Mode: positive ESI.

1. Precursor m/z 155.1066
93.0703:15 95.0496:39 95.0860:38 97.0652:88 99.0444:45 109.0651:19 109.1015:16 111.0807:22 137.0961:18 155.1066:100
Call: The ion is C9H15O2+. Confidence 1.00. RT 83 s.
Annotated peaks: 93.0703 = C7H9+ loss of C2H6O2 | 95.0496 = C6H7O+ loss of C3H8O | 95.0860 = C7H11+ loss of C2H4O2 | 97.0652 = C6H9O+ loss of C3H6O | 99.0444 = C5H7O2+ loss of C4H8 | 109.0651 = C7H9O+ loss of C2H6O | 109.1015 = C8H13+ loss of CH2O2 | 111.0807 = C7H11O+ loss of C2H4O | 137.0961 = C9H13O+ loss of H2O | 155.1066 = precursor

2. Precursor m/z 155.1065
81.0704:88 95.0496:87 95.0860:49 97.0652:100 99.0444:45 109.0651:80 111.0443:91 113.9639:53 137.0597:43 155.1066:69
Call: The ion is C9H15O2+. Confidence 1.00. RT 49 s.
Annotated peaks: 81.0704 = C6H9+ loss of C3H6O2 | 95.0496 = C6H7O+ loss of C3H8O | 95.0860 = C7H11+ loss of C2H4O2 | 97.0652 = C6H9O+ loss of C3H6O | 99.0444 = C5H7O2+ loss of C4H8 | 109.0651 = C7H9O+ loss of C2H6O | 111.0443 = C6H7O2+ loss of C3H8 | 155.1066 = precursor

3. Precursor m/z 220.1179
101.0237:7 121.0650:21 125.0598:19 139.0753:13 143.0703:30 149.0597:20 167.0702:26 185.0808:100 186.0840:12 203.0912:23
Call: The ion is C9H18NO5+. Confidence 1.00. RT 50 s.
Annotated peaks: 101.0237 = C4H5O3+ | 121.0650 = C8H9O+ loss of CH9NO4 | 125.0598 = C7H9O2+ loss of C2H9NO3 | 139.0753 = C8H11O2+ loss of CH7NO3 | 143.0703 = C7H11O3+ loss of C2H7NO2 | 149.0597 = C9H9O2+ loss of H9NO3 | 167.0702 = C9H11O3+ loss of 2 H2O + NH3 | 185.0808 = C9H13O4+ loss of H2O + NH3 | 203.0912 = C9H15O5+ loss of NH3

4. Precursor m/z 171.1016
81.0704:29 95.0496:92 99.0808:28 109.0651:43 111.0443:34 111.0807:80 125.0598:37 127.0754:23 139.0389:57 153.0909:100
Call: The ion is C9H15O3+. Confidence 1.00. RT 43 s.
Annotated peaks: 81.0704 = C6H9+ loss of C3H6O3 | 95.0496 = C6H7O+ loss of C3H8O2 | 99.0808 = C6H11O+ loss of C3H4O2 | 109.0651 = C7H9O+ loss of C2H6O2 | 111.0443 = C6H7O2+ loss of C3H8O | 111.0807 = C7H11O+ loss of C2H4O2 | 125.0598 = C7H9O2+ loss of C2H6O | 127.0754 = C7H11O2+ loss of C2H4O

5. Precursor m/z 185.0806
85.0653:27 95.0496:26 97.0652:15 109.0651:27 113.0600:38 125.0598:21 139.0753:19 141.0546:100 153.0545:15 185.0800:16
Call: The ion is C9H13O4+. Confidence 0.99. RT 35 s.
Annotated peaks: 85.0653 = C5H9O+ | 95.0496 = C6H7O+ loss of C3H6O3 | 97.0652 = C6H9O+ loss of C3H4O3 | 109.0651 = C7H9O+ loss of C2H4O3 | 113.0600 = C6H9O2+ loss of C3H4O2 | 125.0598 = C7H9O2+ loss of C2H4O2 | 139.0753 = C8H11O2+ loss of CH2O2 | 141.0546 = C7H9O3+ loss of C2H4O | 153.0545 = C8H9O3+ loss of CH4O | 185.0800 = precursor

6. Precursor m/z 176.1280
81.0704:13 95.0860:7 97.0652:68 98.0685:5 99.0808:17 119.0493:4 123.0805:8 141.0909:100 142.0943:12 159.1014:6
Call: C8H18NO3+; most likely C8H14O3 as [M+NH4]+. No structure assigned. Confidence 0.96. RT 73 s.
Ranked candidates for C8H14O3 [M+NH4]+: 5-ethyl-5-[(1R)-1-hydroxyethyl]oxolan-2-one, CCC1(C(C)O)CCC(=O)O1, p=5% | 4-ethyl-5-oxohexanoic acid, CCC(CCC(=O)O)C(C)=O, p=5% | 6-(1-hydroxyethyl)-5-methyloxan-2-one, CC(O)C1OC(=O)CCC1C, p=4% | none of these, p=86%
Annotated peaks: 81.0704 = C6H9+ loss of C2H9NO3 | 95.0860 = C7H11+ loss of CH7NO3 | 97.0652 = C6H9O+ loss of C2H9NO2 | 99.0808 = C6H11O+ loss of C2H7NO2 | 141.0909 = C8H13O2+ loss of H2O + NH3 | 159.1014 = C8H15O3+ loss of NH3

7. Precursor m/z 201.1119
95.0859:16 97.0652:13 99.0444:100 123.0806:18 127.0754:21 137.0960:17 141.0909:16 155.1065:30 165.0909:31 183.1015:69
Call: C10H17O4+; most likely C10H16O4 as [M+H]+. No structure assigned. Confidence 0.91. RT 94 s.
Ranked candidates for C10H16O4 [M+H]+: 6,9-dioxo-decanoic acid, CC(=O)CCC(=O)CCCCC(=O)O, p=31% | none of these, p=69%
Annotated peaks: 95.0859 = C7H11+ | 97.0652 = C6H9O+ | 99.0444 = C5H7O2+ | 127.0754 = C7H11O2+ loss of C3H6O2 | 137.0960 = C9H13O+ loss of CH2O2 + H2O | 141.0909 = C8H13O2+ loss of C2H4O2 | 155.1065 = C9H15O2+ loss of CH2O2 | 165.0909 = C10H13O2+ loss of 2 H2O | 183.1015 = C10H15O3+ loss of H2O

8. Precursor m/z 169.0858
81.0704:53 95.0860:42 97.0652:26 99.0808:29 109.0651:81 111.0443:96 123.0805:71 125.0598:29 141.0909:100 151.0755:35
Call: The ion is C9H13O3+. Confidence 1.00. RT 57 s.
Annotated peaks: 81.0704 = C6H9+ loss of C3H4O3 | 95.0860 = C7H11+ loss of C2H2O3 | 97.0652 = C6H9O+ loss of C3H4O2 | 99.0808 = C6H11O+ loss of C3H2O2 | 109.0651 = C7H9O+ loss of C2H4O2 | 111.0443 = C6H7O2+ loss of C3H6O | 125.0598 = C7H9O2+ loss of C2H4O | 141.0909 = C8H13O2+ loss of CO | 151.0755 = C9H11O2+ loss of H2O

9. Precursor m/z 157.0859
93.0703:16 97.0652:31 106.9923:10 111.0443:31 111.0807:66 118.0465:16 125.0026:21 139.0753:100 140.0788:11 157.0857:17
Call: C8H13O3+; most likely C8H12O3 as [M+H]+. No structure assigned. Confidence 0.86. RT 61 s.
Annotated peaks: 93.0703 = C7H9+ loss of CH2O2 + H2O | 97.0652 = C6H9O+ loss of C2H4O2 | 111.0443 = C6H7O2+ loss of C2H6O | 111.0807 = C7H11O+ loss of CH2O2 | 139.0753 = C8H11O2+ loss of H2O | 157.0857 = precursor

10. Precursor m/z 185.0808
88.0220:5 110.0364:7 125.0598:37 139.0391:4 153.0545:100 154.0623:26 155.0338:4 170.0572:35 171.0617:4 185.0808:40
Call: C9H13O4+; most likely C9H12O4 as [M+H]+. No structure assigned. Likely class: Phenols. Confidence 0.99. RT 29 s.
Annotated peaks: 125.0598 = C7H9O2+ loss of C2H4O2 | 153.0545 = C8H9O3+ loss of CH4O | 154.0623 = C8H10O3+• | 170.0572 = C8H10O4+• | 185.0808 = precursor

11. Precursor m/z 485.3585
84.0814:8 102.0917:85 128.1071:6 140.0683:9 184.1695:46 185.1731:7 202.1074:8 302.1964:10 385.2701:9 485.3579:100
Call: C26H49N2O6+; most likely C26H48N2O6 as [M+H]+. No structure assigned. Confidence 0.97. RT 75 s.
Ranked candidates for C26H48N2O6 [M+H]+: CC1(C)CC(OC(=O)CCC(=O)OC2CC(C)(C)N(CCO)C(C)(C)C2)CC(C)(C)N1CCO, p=49% | CCON1C(C)(C)CC(OC(=O)CCC(=O)OC2CC(C)(C)N(OCC)C(C)(C)C2)CC1(C)C, p=5% | none of these, p=46%
Annotated peaks: 84.0814 = C5H10N+ | 102.0917 = C5H12NO+ | 128.1071 = C7H14NO+ | 184.1695 = C11H22NO+ | 202.1074 = C9H16NO4+ | 302.1964 = C15H28NO5+ | 385.2701 = C20H37N2O5+ | 485.3579 = precursor

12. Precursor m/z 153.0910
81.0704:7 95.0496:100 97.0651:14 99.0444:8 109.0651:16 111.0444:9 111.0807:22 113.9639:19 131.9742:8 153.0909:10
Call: The ion is C9H13O2+. Confidence 1.00. RT 37 s.
Annotated peaks: 81.0704 = C6H9+ loss of C3H4O2 | 95.0496 = C6H7O+ loss of C3H6O | 97.0651 = C6H9O+ loss of C3H4O | 99.0444 = C5H7O2+ loss of C4H6 | 109.0651 = C7H9O+ loss of C2H4O | 111.0444 = C6H7O2+ loss of C3H6 | 111.0807 = C7H11O+ loss of C2H2O

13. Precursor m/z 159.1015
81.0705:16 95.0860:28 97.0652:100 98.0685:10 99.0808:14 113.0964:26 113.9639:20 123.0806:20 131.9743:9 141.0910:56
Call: C8H15O3+; most likely C8H14O3 as [M+H]+. No structure assigned. Confidence 0.92. RT 76 s.
Annotated peaks: 81.0705 = C6H9+ loss of C2H6O3 | 95.0860 = C7H11+ loss of CH2O2 + H2O | 97.0652 = C6H9O+ loss of C2H6O2 | 99.0808 = C6H11O+ loss of C2H4O2 | 113.0964 = C7H13O+ loss of CH2O2 | 141.0910 = C8H13O2+ loss of H2O

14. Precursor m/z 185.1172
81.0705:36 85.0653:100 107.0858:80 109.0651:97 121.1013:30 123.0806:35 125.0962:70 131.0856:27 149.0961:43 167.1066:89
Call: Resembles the [M+H]+ spectrum of 6-[(2Z)-pent-2-en-1-yl]oxan-2-one (CCC=CCC1CCCC(=O)O1, m/z 169.1223); the precursor differs by +O. Formula C10H16O3, [M+H]+. Treat the relationship as a lead only. RT 90 s.
Annotated peaks: 81.0705 = C6H9+ | 85.0653 = C5H9O+ | 107.0858 = C8H11+ loss of C2H6O3 | 109.0651 = C7H9O+ loss of C3H8O2 | 167.1066 = C10H15O2+ loss of H2O

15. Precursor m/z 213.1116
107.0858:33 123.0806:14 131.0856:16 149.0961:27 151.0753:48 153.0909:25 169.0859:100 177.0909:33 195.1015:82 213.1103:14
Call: The ion is C11H17O4+. Confidence 1.00. RT 86 s.
Annotated peaks: 107.0858 = C8H11+ | 131.0856 = C10H11+ loss of CH6O4 | 151.0753 = C9H11O2+ loss of C2H6O2 | 169.0859 = C9H13O3+ loss of C2H4O | 177.0909 = C11H13O2+ loss of 2 H2O | 195.1015 = C11H15O3+ loss of H2O | 213.1103 = precursor

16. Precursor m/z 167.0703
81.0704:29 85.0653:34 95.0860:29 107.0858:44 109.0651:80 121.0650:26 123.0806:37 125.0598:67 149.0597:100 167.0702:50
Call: The ion is C9H11O3+. Confidence 1.00. RT 68 s.
Annotated peaks: 81.0704 = C6H9+ loss of C3H2O3 | 85.0653 = C5H9O+ loss of C4H2O2 | 95.0860 = C7H11+ loss of C2O3 | 109.0651 = C7H9O+ loss of C2H2O2 | 121.0650 = C8H9O+ loss of CH2O2 | 125.0598 = C7H9O2+ loss of C2H2O | 149.0597 = C9H9O2+ loss of H2O | 167.0702 = precursor

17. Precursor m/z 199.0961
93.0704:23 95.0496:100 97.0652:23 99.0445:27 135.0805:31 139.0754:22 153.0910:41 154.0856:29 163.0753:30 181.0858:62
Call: The ion is C10H15O4+. Confidence 1.00. RT 82 s.
Annotated peaks: 93.0704 = C7H9+ | 95.0496 = C6H7O+ | 97.0652 = C6H9O+ | 99.0445 = C5H7O2+ | 139.0754 = C8H11O2+ loss of C2H4O2 | 163.0753 = C10H11O2+ loss of 2 H2O | 181.0858 = C10H13O3+ loss of H2O

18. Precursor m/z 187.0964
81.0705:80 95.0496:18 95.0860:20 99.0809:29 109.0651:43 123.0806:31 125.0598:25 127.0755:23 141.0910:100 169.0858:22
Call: C9H15O4+; most likely C9H14O4 as [M+H]+. No structure assigned. Confidence 0.93. RT 41 s.
Annotated peaks: 81.0705 = C6H9+ | 95.0496 = C6H7O+ loss of C3H8O3 | 95.0860 = C7H11+ loss of C2H4O4 | 99.0809 = C6H11O+ loss of C3H4O3 | 109.0651 = C7H9O+ loss of C2H6O3 | 125.0598 = C7H9O2+ loss of C2H6O2 | 127.0755 = C7H11O2+ loss of C2H4O2 | 141.0910 = C8H13O2+ loss of CH2O2 | 169.0858 = C9H13O3+ loss of H2O

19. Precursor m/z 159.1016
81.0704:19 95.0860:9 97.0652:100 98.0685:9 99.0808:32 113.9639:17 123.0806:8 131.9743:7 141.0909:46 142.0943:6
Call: C8H15O3+; most likely C8H14O3 as [M+H]+. No structure assigned. Confidence 0.98. RT 70 s.
Annotated peaks: 81.0704 = C6H9+ loss of C2H6O3 | 95.0860 = C7H11+ loss of CH2O2 + H2O | 97.0652 = C6H9O+ loss of C2H6O2 | 99.0808 = C6H11O+ loss of C2H4O2 | 141.0909 = C8H13O2+ loss of H2O

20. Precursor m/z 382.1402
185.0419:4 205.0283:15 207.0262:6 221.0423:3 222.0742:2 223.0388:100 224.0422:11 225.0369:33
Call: Unknown. RT 60 s.

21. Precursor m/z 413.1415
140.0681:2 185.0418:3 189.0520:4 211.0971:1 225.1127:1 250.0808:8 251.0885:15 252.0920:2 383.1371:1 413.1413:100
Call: C17H26NaO10+; most likely C17H26O10 as [M+Na]+. No structure assigned. Confidence 0.98. RT 51 s.
Ranked candidates for C17H26O10 [M+Na]+: COc1cc(CC(O)CO)cc(OC)c1OC1OC(CO)C(O)C(O)C1O, p=48% | none of these, p=52%
Annotated peaks: 185.0418 = C6H10NaO5+ | 189.0520 = C9H10NaO3+ | 211.0971 = C11H15O4+ | 225.1127 = C12H17O4+ | 250.0808 = C11H15NaO5+• | 251.0885 = C11H16NaO5+ | 413.1413 = precursor

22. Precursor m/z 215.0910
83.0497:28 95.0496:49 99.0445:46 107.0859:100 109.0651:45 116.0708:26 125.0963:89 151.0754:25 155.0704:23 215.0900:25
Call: Tentative composition C10H15O5+. Confidence 0.58. RT 41 s.
Annotated peaks: 83.0497 = C5H7O+ | 95.0496 = C6H7O+ | 99.0445 = C5H7O2+ | 107.0859 = C8H11+ | 109.0651 = C7H9O+ | 151.0754 = C9H11O2+ loss of CH2O2 + H2O | 155.0704 = C8H11O3+ loss of C2H4O2 | 215.0900 = precursor

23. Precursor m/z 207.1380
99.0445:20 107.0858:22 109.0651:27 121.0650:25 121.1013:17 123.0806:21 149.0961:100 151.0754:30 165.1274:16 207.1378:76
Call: The ion is C13H19O2+. Confidence 1.00. RT 92 s.
Annotated peaks: 99.0445 = C5H7O2+ | 107.0858 = C8H11+ | 109.0651 = C7H9O+ loss of C6H10O | 121.0650 = C8H9O+ loss of C5H10O | 151.0754 = C9H11O2+ loss of C4H8 | 165.1274 = C11H17O+ loss of C2H2O | 207.1378 = precursor

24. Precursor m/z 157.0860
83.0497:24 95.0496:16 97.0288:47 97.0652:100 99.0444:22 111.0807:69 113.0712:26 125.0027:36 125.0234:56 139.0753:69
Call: The ion is C8H13O3+. Confidence 0.99. RT 32 s.
Annotated peaks: 83.0497 = C5H7O+ loss of C3H6O2 | 95.0496 = C6H7O+ loss of C2H6O2 | 97.0288 = C5H5O2+ loss of C3H8O | 97.0652 = C6H9O+ loss of C2H4O2 | 99.0444 = C5H7O2+ loss of C3H6O | 111.0807 = C7H11O+ loss of CH2O2 | 139.0753 = C8H11O2+ loss of H2O

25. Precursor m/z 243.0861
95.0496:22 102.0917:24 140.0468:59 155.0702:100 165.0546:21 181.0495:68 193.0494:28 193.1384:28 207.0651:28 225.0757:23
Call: C11H15O6+; most likely C11H14O6 as [M+H]+. No structure assigned. Likely class: Organooxygen compounds. Confidence 0.96. RT 80 s.
Ranked candidates for C11H14O6 [M+H]+: 2,3-dihydroxy-1-(4-hydroxy-3,5-dimethoxyphenyl)propan-1-one, COc1cc(C(=O)C(O)CO)cc(OC)c1O, p=48% | methyl 2-hydroxy-2-(4-hydroxy-3,5-dimethoxyphenyl)acetate, COC(=O)C(O)c1cc(OC)c(O)c(OC)c1, p=4% | none of these, p=48%
Annotated peaks: 95.0496 = C6H7O+ | 140.0468 = C7H8O3+• | 155.0702 = C8H11O3+ loss of C3H4O3 | 165.0546 = C9H9O3+ loss of C2H6O3 | 181.0495 = C9H9O4+ loss of C2H6O2 | 193.0494 = C10H9O4+ loss of CH6O2 | 207.0651 = C11H11O4+ loss of 2 H2O | 225.0757 = C11H13O5+ loss of H2O

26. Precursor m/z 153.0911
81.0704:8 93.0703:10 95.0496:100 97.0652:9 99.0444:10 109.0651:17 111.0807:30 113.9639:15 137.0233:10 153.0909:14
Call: The ion is C9H13O2+. Confidence 1.00. RT 43 s.
Annotated peaks: 81.0704 = C6H9+ loss of C3H4O2 | 93.0703 = C7H9+ loss of C2H4O2 | 95.0496 = C6H7O+ loss of C3H6O | 97.0652 = C6H9O+ loss of C3H4O | 99.0444 = C5H7O2+ loss of C4H6 | 109.0651 = C7H9O+ loss of C2H4O | 111.0807 = C7H11O+ loss of C2H2O

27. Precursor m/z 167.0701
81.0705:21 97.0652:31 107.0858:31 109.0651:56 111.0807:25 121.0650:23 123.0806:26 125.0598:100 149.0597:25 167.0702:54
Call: The ion is C9H11O3+. Confidence 1.00. RT 61 s.
Annotated peaks: 81.0705 = C6H9+ loss of C3H2O3 | 97.0652 = C6H9O+ loss of C3H2O2 | 109.0651 = C7H9O+ loss of C2H2O2 | 111.0807 = C7H11O+ loss of C2O2 | 121.0650 = C8H9O+ loss of CH2O2 | 125.0598 = C7H9O2+ loss of C2H2O | 149.0597 = C9H9O2+ loss of H2O | 167.0702 = precursor

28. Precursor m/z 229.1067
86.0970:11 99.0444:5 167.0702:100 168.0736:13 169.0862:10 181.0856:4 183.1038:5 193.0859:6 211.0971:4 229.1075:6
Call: No confident match or formula. RT 55 s.

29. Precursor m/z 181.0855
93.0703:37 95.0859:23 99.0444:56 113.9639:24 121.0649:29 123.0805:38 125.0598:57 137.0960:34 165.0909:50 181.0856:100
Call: Tentative composition C10H13O3+. Confidence 0.88. RT 90 s.
Annotated peaks: 93.0703 = C7H9+ loss of C3H4O3 | 95.0859 = C7H11+ loss of C3H2O3 | 99.0444 = C5H7O2+ loss of C5H6O | 121.0649 = C8H9O+ loss of C2H4O2 | 125.0598 = C7H9O2+ loss of C3H4O | 137.0960 = C9H13O+ loss of CO2 | 181.0856 = precursor

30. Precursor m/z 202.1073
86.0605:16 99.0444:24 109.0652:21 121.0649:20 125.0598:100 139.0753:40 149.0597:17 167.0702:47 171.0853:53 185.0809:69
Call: C9H16NO4+; most likely C9H12O4 as [M+NH4]+. No structure assigned. Confidence 0.93. RT 61 s.
Annotated peaks: 99.0444 = C5H7O2+ | 109.0652 = C7H9O+ loss of C2H7NO3 | 121.0649 = C8H9O+ loss of CH7NO3 | 125.0598 = C7H9O2+ loss of C2H7NO2 | 139.0753 = C8H11O2+ loss of CH5NO2 | 149.0597 = C9H9O2+ loss of 2 H2O + NH3 | 167.0702 = C9H11O3+ loss of H2O + NH3 | 185.0809 = C9H13O4+ loss of NH3

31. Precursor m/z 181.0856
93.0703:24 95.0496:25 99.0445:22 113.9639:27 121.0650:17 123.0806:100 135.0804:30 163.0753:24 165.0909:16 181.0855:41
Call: Tentative composition C10H13O3+. Confidence 0.88. RT 85 s.
Annotated peaks: 93.0703 = C7H9+ loss of C3H4O3 | 95.0496 = C6H7O+ loss of C4H6O2 | 99.0445 = C5H7O2+ loss of C5H6O | 121.0650 = C8H9O+ loss of C2H4O2 | 163.0753 = C10H11O2+ loss of H2O | 181.0855 = precursor

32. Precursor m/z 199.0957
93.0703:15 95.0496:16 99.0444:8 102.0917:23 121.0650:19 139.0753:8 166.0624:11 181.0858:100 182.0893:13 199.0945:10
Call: The ion is C10H15O4+. Confidence 1.00. RT 88 s.
Annotated peaks: 93.0703 = C7H9+ | 95.0496 = C6H7O+ | 99.0444 = C5H7O2+ | 121.0650 = C8H9O+ loss of C2H6O3 | 139.0753 = C8H11O2+ loss of C2H4O2 | 166.0624 = C9H10O3+• | 181.0858 = C10H13O3+ loss of H2O | 199.0945 = precursor

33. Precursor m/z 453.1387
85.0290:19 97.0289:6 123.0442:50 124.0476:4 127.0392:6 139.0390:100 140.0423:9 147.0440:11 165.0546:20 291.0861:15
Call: C21H25O11+; most likely C21H24O11 as [M+H]+. No structure assigned. Likely class: Flavonoids. Confidence 0.99. RT 83 s.
Ranked candidates for C21H24O11 [M+H]+: Catechin 7-O-glucopyranoside, OCC1OC(Oc2cc(O)c3c(c2)OC(c2ccc(O)c(O)c2)C(O)C3)C(O)C(O)C1O, p=50% | Catechin-5-O-glucoside, OCC1OC(Oc2cc(O)cc3c2CC(O)C(c2ccc(O)c(O)c2)O3)C(O)C(O)C1O, p=17% | Catechin 4'-O-glucopyranoside, OCC1OC(Oc2ccc(C3Oc4cc(O)cc(O)c4CC3O)cc2O)C(O)C(O)C1O, p=7% | Catechin 3'-glucoside, OCC1OC(Oc2cc(C3Oc4cc(O)cc(O)c4CC3O)ccc2O)C(O)C(O)C1O, p=5% | none of these, p=21%
Annotated peaks: 85.0290 = C4H5O2+ | 97.0289 = C5H5O2+ | 123.0442 = C7H7O2+ | 127.0392 = C6H7O3+ | 139.0390 = C7H7O3+ | 147.0440 = C9H7O2+ | 165.0546 = C9H9O3+ | 291.0861 = C15H15O6+

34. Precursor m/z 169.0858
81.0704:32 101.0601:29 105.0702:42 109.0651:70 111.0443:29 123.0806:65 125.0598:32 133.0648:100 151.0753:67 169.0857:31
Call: The ion is C9H13O3+. Confidence 1.00. RT 80 s.
Annotated peaks: 81.0704 = C6H9+ loss of C3H4O3 | 101.0601 = C5H9O2+ loss of C4H4O | 105.0702 = C8H9+ loss of CH2O2 + H2O | 109.0651 = C7H9O+ loss of C2H4O2 | 111.0443 = C6H7O2+ loss of C3H6O | 125.0598 = C7H9O2+ loss of C2H4O | 133.0648 = C9H9O+ loss of 2 H2O | 151.0753 = C9H11O2+ loss of H2O | 169.0857 = precursor

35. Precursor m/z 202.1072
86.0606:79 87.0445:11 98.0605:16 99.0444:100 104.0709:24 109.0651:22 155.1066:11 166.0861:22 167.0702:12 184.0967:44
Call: The ion is C9H16NO4+. Possibly formed in the source. Confidence 1.00. RT 49 s.
Annotated peaks: 86.0606 = C4H8NO+ | 87.0445 = C4H7O2+ | 98.0605 = C5H8NO+ | 99.0444 = C5H7O2+ | 104.0709 = C4H10NO2+ loss of C5H6O2 | 109.0651 = C7H9O+ loss of C2H7NO3 | 166.0861 = C9H12NO2+ loss of 2 H2O | 167.0702 = C9H11O3+ loss of H2O + NH3 | 184.0967 = C9H14NO3+ loss of H2O

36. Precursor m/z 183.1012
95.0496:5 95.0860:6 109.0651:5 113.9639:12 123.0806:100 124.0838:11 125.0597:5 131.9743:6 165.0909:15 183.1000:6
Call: The ion is C10H15O3+. Confidence 0.99. RT 84 s.
Annotated peaks: 95.0496 = C6H7O+ loss of C4H8O2 | 95.0860 = C7H11+ loss of C3H4O3 | 109.0651 = C7H9O+ loss of C3H6O2 | 125.0597 = C7H9O2+ loss of C3H6O | 165.0909 = C10H13O2+ loss of H2O | 183.1000 = precursor

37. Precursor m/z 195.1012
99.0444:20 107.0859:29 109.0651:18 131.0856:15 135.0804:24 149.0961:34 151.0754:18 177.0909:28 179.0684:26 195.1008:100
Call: The ion is C11H15O3+. Confidence 1.00. RT 89 s.
Annotated peaks: 99.0444 = C5H7O2+ loss of C6H8O | 107.0859 = C8H11+ loss of C3H4O3 | 109.0651 = C7H9O+ loss of C4H6O2 | 131.0856 = C10H11+ loss of CH2O2 + H2O | 151.0754 = C9H11O2+ loss of C2H4O | 177.0909 = C11H13O2+ loss of H2O | 195.1008 = precursor

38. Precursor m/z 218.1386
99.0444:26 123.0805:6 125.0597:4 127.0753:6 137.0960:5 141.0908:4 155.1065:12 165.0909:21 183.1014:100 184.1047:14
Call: C10H20NO4+; most likely C10H16O4 as [M+NH4]+. No structure assigned. Confidence 0.99. RT 93 s.
Ranked candidates for C10H16O4 [M+NH4]+: 6,9-dioxo-decanoic acid, CC(=O)CCC(=O)CCCCC(=O)O, p=18% | none of these, p=82%
Annotated peaks: 99.0444 = C5H7O2+ | 127.0753 = C7H11O2+ loss of C3H9NO2 | 137.0960 = C9H13O+ loss of CH7NO3 | 141.0908 = C8H13O2+ loss of C2H7NO2 | 155.1065 = C9H15O2+ loss of CH5NO2 | 165.0909 = C10H13O2+ loss of 2 H2O + NH3 | 183.1014 = C10H15O3+ loss of H2O + NH3

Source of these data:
Source given for the study: drinking fountain
Acquired on: Q Exactive
Preparation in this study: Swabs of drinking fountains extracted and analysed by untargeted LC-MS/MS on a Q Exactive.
Setting: public drinking fountain
Material: drinking fountain swab
Project: Wide MS Course Human Habitat Group 5
